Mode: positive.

{"spectrumId": "F1", "z": "1+", "parentMz": 431.2883, "ions": [[70.066, 0.12, "C4H8N+"], [72.081, 0.29, "C4H10N+"], [74.060, 0.03], [81.904, 0.02], [84.045, 0.03], [84.081, 0.05, "C5H10N+"], [86.097, 1.00, "C5H12N+"], [87.099, 0.02], [101.071, 0.02], [102.055, 0.03], [103.039, 0.05, "C4H7O3+"], [120.081, 0.03], [129.102, 0.04, "C6H13N2O+"], [130.086, 0.02], [132.102, 0.05, "C6H14NO2+"], [136.076, 0.02], [141.066, 0.10, "C6H9N2O2+"], [143.118, 0.03], [146.165, 0.11, "C7H20N3+"], [159.077, 0.12, "C6H11N2O3+"], [173.129, 0.28, "C8H17N2O2+"], [183.112, 0.02], [186.088, 0.04], [187.071, 0.20, "C7H11N2O4+"], [201.123, 0.11, "C9H17N2O3+"], [204.022, 0.02], [204.043, 0.02], [231.170, 0.12, "C11H23N2O3+"], [245.186, 0.11, "C12H25N2O3+ (C8H14N2O3 lost)"], [300.156, 0.03]]}
C20H39N4O6+; most likely C20H38N4O6 as [M+H]+. No structure assigned. Eluted at 2.7 min.

{"spectrumId": "F2", "z": "1+", "parentMz": 299.0911, "ions": [[57.895, 0.01], [68.998, 0.01], [69.034, 0.03], [69.070, 0.02], [70.065, 0.04], [83.086, 0.01], [84.081, 0.02], [85.029, 0.02], [86.097, 0.03], [91.916, 0.02], [107.049, 0.14, "C7H7O+ (C10H8O4 lost)"], [120.082, 0.02], [121.065, 0.10, "C8H9O+ (C9H6O4 lost)"], [123.044, 0.22, "C7H7O2+ (C10H8O3 lost)"], [129.103, 0.02], [133.065, 0.17, "C9H9O+ (C8H6O4 lost)"], [137.060, 0.07, "C8H9O2+ (C9H6O3 lost)"], [145.064, 0.02], [149.060, 0.12, "C9H9O2+ (C8H6O3 lost)"], [157.065, 0.03], [161.060, 0.11, "C10H9O2+ (C7H6O3 lost)"], [171.081, 0.03], [179.034, 1.00, "C9H7O4+ (C8H8O lost)"], [180.038, 0.04], [197.045, 0.24, "C9H9O5+ (C8H6 lost)"], [281.117, 0.23], [299.091, 0.16, "C17H15O5+ precursor"]]}
Ion formula C17H15O5+; adduct and structure open. Eluted at 2.9 min.

{"spectrumId": "F3", "z": "1+", "parentMz": 235.0965, "ions": [[55.018, 0.03], [56.965, 0.04], [57.071, 0.02], [67.031, 0.02], [67.055, 0.07, "C5H7+ (C8H8O4 lost)"], [95.049, 0.32, "C6H7O+ (C7H8O3 lost)"], [107.049, 0.14, "C7H7O+ (C6H8O3 lost)"], [111.021, 0.02], [113.964, 0.02], [123.044, 0.05, "C7H7O2+ (C6H8O2 lost)"], [129.055, 0.13, "C6H9O3+ (C7H6O lost)"], [135.007, 0.02], [141.055, 1.00, "C7H9O3+ (C6H6O lost)"], [159.066, 0.18, "C7H11O4+ (C6H4 lost)"], [171.075, 0.07], [173.118, 0.03], [179.107, 0.03], [180.080, 0.08], [189.085, 0.03], [203.083, 0.07], [208.015, 0.03], [212.087, 0.03], [217.086, 0.03], [235.096, 0.23, "C13H15O4+ precursor"]]}
C13H15O4+; most likely C13H14O4 as [M+H]+. No structure assigned. Eluted at 2.9 min.

{"spectrumId": "F4", "z": "1+", "parentMz": 394.1984, "ions": [[70.066, 0.34, "C4H8N+"], [72.081, 0.08, "C4H10N+"], [80.875, 0.06], [80.923, 0.05], [84.081, 0.08, "C5H10N+"], [86.097, 0.93, "C5H12N+"], [120.081, 0.69, "C8H10N+"], [129.103, 0.12, "C6H13N2O+"], [141.102, 0.08, "C7H13N2O+"], [149.023, 0.06, "C8H5O3+"], [150.027, 0.07], [155.118, 0.07, "C8H15N2O+"], [158.188, 0.06], [166.087, 0.11, "C9H12NO2+"], [183.113, 0.09, "C9H15N2O2+"], [186.203, 0.05], [200.140, 0.30, "C9H18N3O2+ (C10H10O4 lost)"], [201.124, 1.00, "C9H17N2O3+ (C10H11NO3 lost)"], [238.967, 0.06]]}
C19H28N3O6+; most likely C19H27N3O6 as [M+H]+. No structure assigned. Likely class: Polypeptides. Eluted at 2.9 min.
Possible structures for C19H27N3O6 [M+H]+ (probability): Asp-Ile-Phe, CCC(C)C(NC(=O)C(N)CC(=O)O)C(=O)NC(Cc1ccccc1)C(=O)O (52%); Asp-Leu-Phe, CC(C)CC(NC(=O)C(N)CC(=O)O)C(=O)NC(Cc1ccccc1)C(=O)O (7%); not listed (41%)

{"spectrumId": "F5", "z": "1+", "parentMz": 330.1336, "ions": [[61.889, 0.02], [70.065, 0.05, "C4H8N+"], [72.081, 0.08, "C4H10N+"], [84.081, 0.03], [86.097, 0.10, "C5H12N+"], [116.070, 0.02], [120.081, 0.03], [121.065, 0.02], [129.103, 0.03], [135.081, 0.02], [165.018, 0.50, "C8H5O4+ (C10H15NO lost)"], [183.029, 0.65, "C8H7O5+ (C10H13N lost)"], [191.034, 0.04], [209.008, 0.03], [284.328, 0.02], [285.076, 1.00, "C16H13O5+ (C2H7N lost)"], [286.078, 0.08], [305.079, 0.02]]}
C18H20NO5+; most likely C18H19NO5 as [M+H]+. No structure assigned. Eluted at 3.1 min.
Possible structures for C18H19NO5 [M+H]+ (probability): CN(C)Cc1c(O)cc2c(c1O)C(=O)CC(c1ccc(O)cc1)O2 (in silico) (14%); CN(C)Cc1c(O)cc(O)c2c1OC(c1ccc(O)cc1)CC2=O (in silico) (3%); not listed (83%)

{"spectrumId": "F6", "z": "1+", "parentMz": 219.1017, "ions": [[55.077, 0.02], [56.965, 0.02], [112.863, 0.02], [128.951, 0.03], [129.070, 0.11, "C10H9+ (C3H6O3 lost)"], [131.050, 0.03], [131.086, 0.18, "C10H11+ (C3H4O3 lost)"], [141.070, 0.13, "C11H9+ (C2H6O3 lost)"], [146.961, 0.03], [157.065, 0.11, "C11H9O+ (C2H6O2 lost)"], [158.072, 0.04], [159.081, 0.23, "C11H11O+ (C2H4O2 lost)"], [161.096, 0.03], [169.065, 0.17, "C12H9O+ (CH6O2 lost)"], [172.953, 0.10], [173.132, 0.03], [174.068, 0.30, "C11H10O2+•"], [175.075, 0.11, "C11H11O2+ (C2H4O lost)"], [176.972, 0.04], [177.091, 0.13, "C11H13O2+ (C2H2O lost)"], [186.068, 0.06], [189.091, 0.90, "C12H13O2+ (CH2O lost)"], [190.094, 0.04], [191.107, 0.05, "C12H15O2+ (CO lost)"], [201.091, 0.37, "C13H13O2+ (H2O lost)"], [201.125, 0.02], [219.102, 1.00, "C13H15O3+ precursor"]]}
Ion formula C13H15O3+; adduct and structure open. Eluted at 3.1 min.

{"spectrumId": "F7", "z": "1+", "parentMz": 317.1375, "ions": [[59.043, 0.02], [70.065, 0.03], [81.070, 0.02], [86.096, 0.05], [93.070, 0.02], [95.086, 0.02], [98.135, 0.02], [105.070, 0.04], [107.049, 0.78, "C7H7O+"], [109.024, 0.02], [120.081, 0.02], [133.065, 1.00, "C9H9O+ (C9H12O4 lost)"], [145.064, 0.24, "C10H9O+ (C8H12O4 lost)"], [155.086, 0.02], [159.081, 0.04], [161.059, 0.19, "C10H9O2+ (C8H12O3 lost)"], [171.115, 0.02], [179.070, 0.12, "C10H11O3+ (C8H10O2 lost)"], [187.076, 0.45, "C12H11O2+ (C6H10O3 lost)"], [192.102, 0.02], [194.118, 0.03], [205.086, 0.12, "C12H13O3+ (C6H8O2 lost)"], [211.148, 0.02], [239.108, 0.14, "C16H15O2+ (C2H6O3 lost)"], [253.196, 0.04], [263.106, 0.27, "C18H15O2+ (3 H2O lost)"], [264.293, 0.02], [271.206, 0.04], [281.117, 0.86, "C18H17O3+ (2 H2O lost)"], [282.121, 0.09], [299.126, 0.12], [299.202, 0.03], [300.195, 0.04], [317.136, 0.04, "C18H21O5+ precursor"]]}
Ion formula C18H21O5+; adduct and structure open. Eluted at 3.3 min.

{"spectrumId": "F8", "z": "1+", "parentMz": 336.2893, "ions": [[58.066, 0.09, "C3H8N+"], [79.065, 0.02], [91.054, 0.33, "C7H7+"], [95.085, 0.04, "C7H11+"], [107.049, 0.09, "C7H7O+"], [109.101, 0.02, "C8H13+"], [121.065, 0.04, "C8H9O+"], [123.080, 0.02, "C8H11O+"], [126.092, 0.04, "C7H12NO+"], [133.065, 0.15, "C9H9O+"], [133.101, 0.02, "C10H13+"], [145.101, 0.03, "C11H13+ (C10H25NO2 lost)"], [168.066, 0.03], [210.112, 0.10], [211.116, 0.04], [220.178, 0.02], [226.217, 0.04, "C14H28NO+ (C7H10O lost)"], [228.233, 0.04, "C14H30NO+ (C7H8O lost)"], [244.227, 0.13, "C14H30NO2+ (C7H8 lost)"], [265.123, 0.03], [273.041, 0.10], [336.289, 1.00, "C21H38NO2+ precursor"]]}
C21H38NO2+; most likely C21H38NO2 as [M]+. No structure assigned. Likely class: Benzene and substituted derivatives. Eluted at 3.4 min.
Possible structures for C21H38NO2 [M]+ (probability): C[N+](C)(CCCCCCCCCCC(O)CO)Cc1ccccc1 (in silico) (19%); not listed (81%)

{"spectrumId": "F9", "z": "1+", "parentMz": 301.1177, "ions": [[52.930, 0.05], [69.070, 0.06, "C5H9+"], [81.070, 0.06, "C6H9+"], [83.086, 0.06, "C6H11+"], [84.081, 0.07, "C5H10N+"], [95.085, 0.09, "C7H11+"], [105.070, 0.10, "C8H9+ (C8H8N2O4 lost)"], [107.049, 0.16, "C7H7O+ (C9H10N2O3 lost)"], [107.086, 0.07, "C8H11+ (C8H6N2O4 lost)"], [109.101, 0.08, "C8H13+ (C8H4N2O4 lost)"], [121.065, 0.08, "C8H9O+ (C8H8N2O3 lost)"], [123.044, 0.09, "C7H7O2+ (C9H10N2O2 lost)"], [125.875, 0.06], [126.834, 0.08], [133.064, 0.14, "C9H9O+ (C7H8N2O3 lost)"], [139.039, 0.07, "C7H7O3+ (C9H10N2O lost)"], [145.064, 0.09, "C10H9O+ (C6H8N2O3 lost)"], [147.080, 0.29, "C10H11O+ (C6H6N2O3 lost)"], [149.060, 1.00, "C9H9O2+ (C7H8N2O2 lost)"], [173.096, 0.60, "C12H13O+ (C4H4N2O3 lost)"], [183.029, 0.13], [213.103, 0.12, "C13H13N2O+ (C3H4O3 lost)"], [226.074, 0.27, "C13H10N2O2+•"], [229.097, 0.08, "C13H13N2O2+ (C3H4O2 lost)"], [241.097, 0.89, "C14H13N2O2+ (C2H4O2 lost)"], [251.128, 0.08], [255.113, 0.32, "C15H15N2O2+ (CH2O2 lost)"], [272.138, 0.08], [283.106, 0.71, "C16H15N2O3+ (H2O lost)"]]}
Best ion formula, uncertain: C16H17N2O4+. Eluted at 3.6 min.

{"spectrumId": "F10", "z": "1+", "parentMz": 257.1746, "ions": [[55.018, 0.03], [67.055, 0.06, "C5H7+ (C9H18O4 lost)"], [71.086, 0.07, "C5H11+ (C9H14O4 lost)"], [79.054, 0.16, "C6H7+ (C8H18O4 lost)"], [81.070, 0.06, "C6H9+ (C8H16O4 lost)"], [93.070, 0.05, "C7H9+ (C7H16O4 lost)"], [95.086, 0.17, "C7H11+ (C7H14O4 lost)"], [97.065, 0.28, "C6H9O+ (C8H16O3 lost)"], [99.080, 0.06, "C6H11O+ (C8H14O3 lost)"], [107.086, 0.04, "C8H11+ (C6H14O4 lost)"], [109.101, 0.06, "C8H13+ (C6H12O4 lost)"], [113.060, 0.21, "C6H9O2+ (C8H16O2 lost)"], [119.086, 0.04, "C9H11+ (C5H14O4 lost)"], [123.081, 0.06, "C8H11O+ (C6H14O3 lost)"], [125.060, 0.13, "C7H9O2+ (C7H16O2 lost)"], [126.091, 0.05], [127.112, 0.06, "C8H15O+ (C6H10O3 lost)"], [131.086, 0.04], [133.101, 0.04], [137.096, 0.06, "C9H13O+ (C5H12O3 lost)"], [140.068, 0.16], [155.106, 0.06, "C9H15O2+ (C5H10O2 lost)"], [161.132, 0.08, "C12H17+ (C2H8O4 lost)"], [175.148, 0.06, "C13H19+ (CH6O4 lost)"], [193.159, 1.00, "C13H21O+ (CH2O2 + H2O lost)"], [196.095, 0.05], [221.154, 0.71, "C14H21O2+ (2 H2O lost)"], [239.164, 0.21, "C14H23O3+ (H2O lost)"]]}
Ion formula C14H25O4+; adduct and structure open. Eluted at 3.7 min.

{"spectrumId": "F11", "z": "1+", "parentMz": 346.2589, "ions": [[60.045, 1.00, "C2H6NO+"], [81.070, 0.05, "C6H9+"], [83.086, 0.05, "C6H11+"], [93.070, 0.04, "C7H9+"], [95.086, 0.10, "C7H11+"], [107.086, 0.03], [109.101, 0.05, "C8H13+"], [119.085, 0.02], [126.091, 0.06, "C7H12NO+"], [131.086, 0.03], [134.097, 0.03], [135.117, 0.03], [139.111, 0.03], [147.080, 0.02], [149.096, 0.05, "C10H13O+ (C8H23NO4 lost)"], [149.134, 0.03], [155.107, 0.02], [173.118, 0.10, "C9H17O3+ (C9H19NO2 lost)"], [177.128, 0.03], [201.091, 0.10], [232.154, 0.03], [255.113, 0.04], [274.216, 0.04], [283.169, 0.06], [283.202, 0.03], [287.139, 0.04], [293.211, 0.03], [297.124, 0.03], [301.179, 0.03], [329.174, 0.08], [329.211, 0.04], [346.260, 0.14, "C18H36NO5+ precursor"]]}
Ion formula C18H36NO5+; adduct and structure open. Eluted at 3.8 min.

{"spectrumId": "F12", "z": "1+", "parentMz": 344.1471, "ions": [[55.055, 0.03, "C4H7+"], [70.066, 0.05, "C4H8N+"], [70.997, 0.03], [79.054, 0.05, "C6H7+"], [81.070, 0.04, "C6H9+"], [91.055, 0.03, "C7H7+"], [93.070, 0.04, "C7H9+"], [95.085, 0.04, "C7H11+"], [99.080, 0.04, "C6H11O+"], [105.034, 0.05, "C7H5O+"], [133.101, 0.05, "C10H13+"], [148.076, 0.04, "C9H10NO+ (C8H13NaO4 lost)"], [149.096, 0.03, "C10H13O+ (C7H10NNaO4 lost)"], [163.076, 0.10], [177.091, 0.04, "C11H13O2+ (C6H10NNaO3 lost)"], [195.101, 0.11, "C11H15O3+ (C6H8NNaO2 lost)"], [202.084, 0.03, "C10H13NNaO2+ (C7H10O3 lost)"], [344.147, 1.00, "C17H23NNaO5+ precursor"]]}
Ion formula C17H23NNaO5+; adduct and structure open. Another ion of the same compound would help confirm this. Eluted at 3.8 min.

{"spectrumId": "F13", "z": "1+", "parentMz": 514.2827, "ions": [[81.070, 0.21, "C6H9+"], [93.070, 0.19, "C7H9+"], [95.086, 0.55, "C7H11+"], [105.070, 0.14, "C8H9+"], [107.086, 0.20, "C8H11+"], [109.101, 0.25, "C8H13+"], [126.022, 0.53, "C2H8NO3S+"], [131.086, 0.20, "C10H11+"], [135.117, 0.15, "C10H15+"], [143.086, 0.13, "C11H11+"], [145.101, 0.22, "C11H13+"], [147.117, 0.17, "C11H15+"], [157.101, 0.28, "C12H13+"], [159.117, 0.32, "C12H15+"], [161.133, 0.17, "C12H17+"], [173.132, 0.09, "C13H17+"], [175.111, 0.09, "C12H15O+"], [175.148, 0.09, "C13H19+"], [185.133, 0.23, "C14H17+"], [197.133, 0.18, "C15H17+"], [199.148, 0.19, "C15H19+"], [209.132, 0.19, "C16H17+"], [211.148, 0.22, "C16H19+"], [213.164, 0.18, "C16H21+"], [223.148, 0.20, "C17H19+"], [251.180, 0.09, "C19H23+"], [253.195, 0.48, "C19H25+"], [269.190, 0.24, "C19H25O+"], [271.205, 0.22, "C19H27O+"], [307.242, 0.83, "C23H31+"], [317.225, 0.35, "C24H29+ (C2H15NO7S lost)"], [325.252, 0.72, "C23H33O+ (C3H11NO6S lost)"], [335.237, 1.00, "C24H31O+ (C2H13NO6S lost)"], [353.248, 0.68, "C24H33O2+ (C2H11NO5S lost)"], [460.251, 0.27, "C26H38NO4S+ (3 H2O lost)"], [478.263, 0.80, "C26H40NO5S+ (2 H2O lost)"]]}
C26H44NO7S+; most likely C26H43NO7S as [M+H]+. No structure assigned. Likely class: Steroids and steroid derivatives. Eluted at 3.9 min.
Possible structures for C26H43NO7S [M+H]+ (probability): CC(=CCC(=O)NCCS(=O)(=O)O)C1CCC2C3C(O)C(O)C4CC(O)CCC4(C)C3CCC12C (in silico) (20%); CC(C=CC(=O)NCCS(=O)(=O)O)C1CCC2C3C(O)CC4CC(O)CCC4(C)C3CC(O)C12C (in silico) (3%); not listed (77%)

{"spectrumId": "F14", "z": "1+", "parentMz": 233.1173, "ions": [[57.932, 0.04], [81.070, 0.20, "C6H9+ (C8H8O3 lost)"], [84.955, 0.04], [84.960, 0.04], [97.065, 0.15, "C6H9O+ (C8H8O2 lost)"], [105.070, 0.04, "C8H9+ (C6H8O3 lost)"], [109.065, 0.08, "C7H9O+ (C7H8O2 lost)"], [127.074, 0.05], [137.060, 1.00, "C8H9O2+ (C6H8O lost)"], [145.101, 0.06, "C11H13+ (C3H4O3 lost)"], [147.117, 0.04, "C11H15+ (C3H2O3 lost)"], [159.118, 0.07, "C12H15+ (C2H2O3 lost)"], [163.076, 0.08, "C10H11O2+ (C4H6O lost)"], [173.094, 0.04], [177.090, 0.06, "C11H13O2+ (C3H4O lost)"], [187.112, 0.05, "C13H15O+ (CH2O2 lost)"], [189.091, 0.50, "C12H13O2+ (C2H4O lost)"], [191.107, 0.17, "C12H15O2+ (C2H2O lost)"], [210.950, 0.09], [215.107, 0.38, "C14H15O2+ (H2O lost)"], [215.179, 0.21], [233.118, 0.52, "C14H17O3+ precursor"]]}
Ion formula C14H17O3+; adduct and structure open. Eluted at 3.9 min.

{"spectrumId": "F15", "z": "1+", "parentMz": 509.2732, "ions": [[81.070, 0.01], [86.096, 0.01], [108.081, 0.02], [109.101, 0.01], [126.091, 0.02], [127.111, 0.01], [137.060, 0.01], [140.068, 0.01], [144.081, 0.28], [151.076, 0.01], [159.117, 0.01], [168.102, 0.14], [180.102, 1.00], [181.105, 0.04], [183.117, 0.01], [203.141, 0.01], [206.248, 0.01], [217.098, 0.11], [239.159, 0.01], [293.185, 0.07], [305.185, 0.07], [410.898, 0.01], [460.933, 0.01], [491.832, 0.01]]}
No confident match or formula. Eluted at 3.9 min.

{"spectrumId": "F16", "z": "1+", "parentMz": 308.2209, "ions": [[55.055, 0.05, "C4H7+"], [69.070, 0.05, "C5H9+"], [81.070, 0.08, "C6H9+"], [83.085, 0.04, "C6H11+"], [84.081, 0.03, "C5H10N+"], [93.070, 0.07, "C7H9+"], [95.085, 0.03, "C7H11+"], [111.054, 0.03], [119.086, 0.03, "C9H11+ (C9H19NO3 lost)"], [126.091, 0.05, "C7H12NO+ (C11H18O2 lost)"], [143.893, 0.04], [147.044, 0.21, "C9H7O2+ (C9H23NO lost)"], [166.086, 0.05, "C9H12NO2+ (C9H18O lost)"], [177.091, 0.05, "C11H13O2+ (C7H17NO lost)"], [180.104, 0.04], [249.129, 0.04], [290.211, 0.20, "C18H28NO2+ (H2O lost)"], [308.221, 1.00, "C18H30NO3+ precursor"]]}
Best ion formula, uncertain: C18H30NO3+. Eluted at 4.0 min.
Possible structures for C18H31NO4 [M+H-H2O]+ (probability): 10-Nitrolinoleic acid, CCCCCC=CCC(=CCCCCCCCC(=O)O)[N+](=O)[O-] (10%); not listed (90%)

{"spectrumId": "F17", "z": "1+", "parentMz": 466.3163, "ions": [[81.070, 0.11, "C6H9+"], [85.065, 0.03], [93.070, 0.11, "C7H9+"], [95.086, 0.05, "C7H11+"], [99.080, 0.03], [107.085, 0.14, "C8H11+"], [109.101, 0.05, "C8H13+"], [119.086, 0.04], [121.101, 0.09, "C9H13+"], [133.101, 0.10, "C10H13+"], [135.081, 0.05, "C9H11O+"], [139.050, 0.09], [145.101, 0.04, "C11H13+"], [149.097, 0.05, "C10H13O+"], [151.076, 0.03], [157.101, 0.04, "C12H13+"], [201.127, 0.04], [209.132, 0.04], [227.144, 0.04], [229.161, 0.03], [241.123, 0.05, "C16H17O2+"], [255.139, 0.05, "C17H19O2+"], [257.191, 0.04], [259.133, 0.03], [273.149, 0.12], [285.184, 0.05], [321.219, 0.03], [339.231, 0.15, "C23H31O2+ (C3H13NO4 lost)"], [349.216, 0.22, "C24H29O2+ (C2H15NO4 lost)"], [357.242, 0.06, "C23H33O3+ (C3H11NO3 lost)"], [367.227, 0.48, "C24H31O3+ (C2H13NO3 lost)"], [368.232, 0.04], [385.238, 0.92, "C24H33O4+ (C2H11NO2 lost)"], [386.243, 0.09], [403.248, 1.00, "C24H35O5+ (C2H9NO lost)"], [404.252, 0.14]]}
C26H44NO6+; most likely C26H40O6 as [M+NH4]+. No structure assigned. Eluted at 4.0 min.

{"spectrumId": "F18", "z": "1+", "parentMz": 235.1329, "ions": [[56.965, 0.11], [57.070, 0.03], [70.999, 0.03], [81.070, 0.03], [126.142, 0.03], [137.060, 1.00, "C8H9O2+ (C6H10O lost)"], [179.108, 0.03], [182.097, 0.02], [185.201, 0.03], [190.092, 0.04], [203.101, 0.04], [212.107, 0.27], [213.113, 0.03], [217.122, 0.04], [222.100, 0.04], [222.120, 0.04]]}
Ion formula C14H19O3+; adduct and structure open. Eluted at 4.1 min.

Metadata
Sample origin: Rattus norvegicus
Mass spectrometer: maXis
Preparation in this study: Fecal pellets (50 mg) extracted in 50% MeOH with bead homogenization, lyophilized and resuspended. Kinetex C18 UHPLC with a water/acetonitrile formic acid gradient, positive ESI, data-dependent MS/MS.
Material: feces
Method: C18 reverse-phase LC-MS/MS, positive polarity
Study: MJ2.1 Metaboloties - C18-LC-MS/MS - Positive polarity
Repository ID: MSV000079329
